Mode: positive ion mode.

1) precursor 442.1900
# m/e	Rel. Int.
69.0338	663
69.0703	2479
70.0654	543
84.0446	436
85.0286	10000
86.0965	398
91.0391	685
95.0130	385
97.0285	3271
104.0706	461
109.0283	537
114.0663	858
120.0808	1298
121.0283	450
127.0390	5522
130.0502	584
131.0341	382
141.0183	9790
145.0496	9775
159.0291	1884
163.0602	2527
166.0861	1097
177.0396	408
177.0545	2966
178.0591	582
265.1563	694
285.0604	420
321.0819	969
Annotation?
Likely formula C17H28O12 ([M+NH4]+, ion C17H32NO12+). Estimated probability 0.98. RT 0.7 min.
Peak assignments: m/z 69.0338 C4H5O+ | m/z 69.0703 C5H9+ | m/z 85.0286 C4H5O2+ | m/z 91.0391 C3H7O3+ | m/z 97.0285 C5H5O2+ | m/z 109.0283 C6H5O2+ | m/z 121.0283 C7H5O2+ | m/z 127.0390 C6H7O3+ | m/z 141.0183 C6H5O4+ | m/z 145.0496 C6H9O4+ | m/z 159.0291 C6H7O5+ | m/z 163.0602 C6H11O5+ | m/z 166.0861 C9H12NO2+ | m/z 177.0396 C6H9O6+ | m/z 177.0545 C10H9O3+

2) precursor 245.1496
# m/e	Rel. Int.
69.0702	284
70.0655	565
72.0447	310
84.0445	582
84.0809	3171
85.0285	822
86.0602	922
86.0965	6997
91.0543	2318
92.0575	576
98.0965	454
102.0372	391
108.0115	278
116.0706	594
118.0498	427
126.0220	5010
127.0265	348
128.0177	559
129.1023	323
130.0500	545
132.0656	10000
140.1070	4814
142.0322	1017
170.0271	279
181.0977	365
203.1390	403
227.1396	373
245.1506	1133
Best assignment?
Likely formula C11H20N2O4 ([M+H]+, ion C11H21N2O4+). Estimated probability 0.92. RT 0.8 min.
Peak assignments: m/z 70.0655 C4H8N+ | m/z 84.0445 C4H6NO+ | m/z 84.0809 C5H10N+ | m/z 85.0285 C4H5O2+ | m/z 86.0602 C4H8NO+ | m/z 86.0965 C5H12N+ | m/z 91.0543 C7H7+ | m/z 98.0965 C6H12N+ | m/z 116.0706 C5H10NO2+ | m/z 118.0498 C4H8NO3+ | m/z 130.0500 C5H8NO3+ | m/z 132.0656 C5H10NO3+ | m/z 140.1070 C8H14NO+ | m/z 203.1390 C9H19N2O3+ (loss of C2H2O) | m/z 245.1506 precursor
Chance of each structure for C11H20N2O4 [M+H]+: CC(C)CC(N)C(=O)N1CC(O)CC1C(=O)O: 0.08 | isoleucyl-hydroxyproline, CCC(C)C(N)C(=O)N1CC(O)CC1C(=O)O: 0.07 | not listed: 0.85

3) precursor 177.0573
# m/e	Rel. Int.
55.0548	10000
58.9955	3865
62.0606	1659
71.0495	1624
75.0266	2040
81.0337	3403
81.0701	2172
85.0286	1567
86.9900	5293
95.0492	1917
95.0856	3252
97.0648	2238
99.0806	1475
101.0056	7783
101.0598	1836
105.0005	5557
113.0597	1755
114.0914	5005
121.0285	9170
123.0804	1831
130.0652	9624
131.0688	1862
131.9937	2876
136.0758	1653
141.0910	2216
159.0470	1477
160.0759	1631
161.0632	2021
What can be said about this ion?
The ion is C7H13O3S+. Possibly formed in the source. Estimated probability 0.96. RT 0.8 min.
Peak assignments: m/z 55.0548 C4H7+ | m/z 58.9955 C2H3S+ | m/z 71.0495 C4H7O+ | m/z 75.0266 C3H7S+ | m/z 81.0337 C5H5O+ (loss of C2H8O2S) | m/z 81.0701 C6H9+ (loss of CH4O3S) | m/z 85.0286 C4H5O2+ (loss of C3H8OS) | m/z 86.9900 C3H3OS+ (loss of C4H10O2) | m/z 95.0492 C6H7O+ (loss of CH6O2S) | m/z 95.0856 C7H11+ (loss of H2O3S) | m/z 97.0648 C6H9O+ (loss of CH4O2S) | m/z 99.0806 C6H11O+ (loss of CH2O2S) | m/z 101.0056 C4H5OS+ (loss of C3H8O2) | m/z 101.0598 C5H9O2+ (loss of C2H4OS) | m/z 105.0005 C3H5O2S+ (loss of C4H8O) | m/z 113.0597 C6H9O2+ (loss of CH4OS) | m/z 159.0470 C7H11O2S+ (loss of H2O)

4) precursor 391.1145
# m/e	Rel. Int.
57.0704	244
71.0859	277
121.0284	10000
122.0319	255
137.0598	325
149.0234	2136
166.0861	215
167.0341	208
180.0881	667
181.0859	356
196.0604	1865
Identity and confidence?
The ion is C18H19N2O8+. Estimated probability 0.98. RT 0.8 min.
Peak assignments: m/z 121.0284 C7H5O2+ | m/z 149.0234 C8H5O3+ | m/z 196.0604 C9H10NO4+
Chance of each structure for C9H9NO4 [2M+H]+: m-Hydroxyhippuric acid, O=C(O)CNC(=O)c1cccc(O)c1: 0.30 | Salicyluric acid, O=C(O)CNC(=O)c1ccccc1O: 0.18 | 4-Hydroxyhippuric acid, O=C(O)CNC(=O)c1ccc(O)cc1: 0.18 | not listed: 0.34

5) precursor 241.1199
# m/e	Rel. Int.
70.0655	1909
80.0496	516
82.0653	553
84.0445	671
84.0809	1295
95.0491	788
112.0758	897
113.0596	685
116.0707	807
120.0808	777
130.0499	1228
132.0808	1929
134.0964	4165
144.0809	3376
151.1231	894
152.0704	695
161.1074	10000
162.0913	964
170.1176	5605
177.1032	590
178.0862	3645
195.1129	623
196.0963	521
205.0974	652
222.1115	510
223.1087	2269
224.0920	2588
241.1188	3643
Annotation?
The ion is C11H17N2O4+. Estimated probability 0.91. RT 0.8 min.
Peak assignments: m/z 70.0655 C4H8N+ | m/z 80.0496 C5H6N+ | m/z 82.0653 C5H8N+ | m/z 84.0445 C4H6NO+ | m/z 84.0809 C5H10N+ | m/z 95.0491 C6H7O+ | m/z 112.0758 C6H10NO+ | m/z 113.0596 C6H9O2+ | m/z 116.0707 C5H10NO2+ | m/z 120.0808 C8H10N+ | m/z 130.0499 C5H8NO3+ | m/z 132.0808 C9H10N+ | m/z 134.0964 C9H12N+ | m/z 144.0809 C10H10N+ (loss of CH7NO4) | m/z 151.1231 C9H15N2+ (loss of C2H2O4) | m/z 152.0704 C8H10NO2+ (loss of C3H7NO2) | m/z 161.1074 C10H13N2+ (loss of CH4O4) | m/z 162.0913 C10H12NO+ (loss of CH5NO3) | m/z 170.1176 C9H16NO2+ (loss of C2HNO2) | m/z 177.1032 C10H13N2O+ (loss of CH2O2 + H2O) | m/z 178.0862 C10H12NO2+ (loss of CH5NO2) | m/z 195.1129 C10H15N2O2+ (loss of CH2O2) | m/z 196.0963 C10H14NO3+ (loss of CH3NO) | m/z 205.0974 C11H13N2O2+ (loss of 2 H2O) | m/z 223.1087 C11H15N2O3+ (loss of H2O) | m/z 224.0920 C11H14NO4+ (loss of NH3) | m/z 241.1188 precursor

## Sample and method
Organism: Homo sapiens
Instrument: Q Exactive
Preparation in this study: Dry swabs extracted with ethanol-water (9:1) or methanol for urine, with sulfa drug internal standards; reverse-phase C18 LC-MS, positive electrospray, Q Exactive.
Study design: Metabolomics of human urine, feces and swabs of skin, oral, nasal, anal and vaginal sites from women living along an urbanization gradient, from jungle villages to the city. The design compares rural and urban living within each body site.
Sample metadata: extract: methanol; material: urine; method: C18 positive ESI, Q Exactive; clinical group: healthy
Project: Amerindians UrbanizationGradient
MassIVE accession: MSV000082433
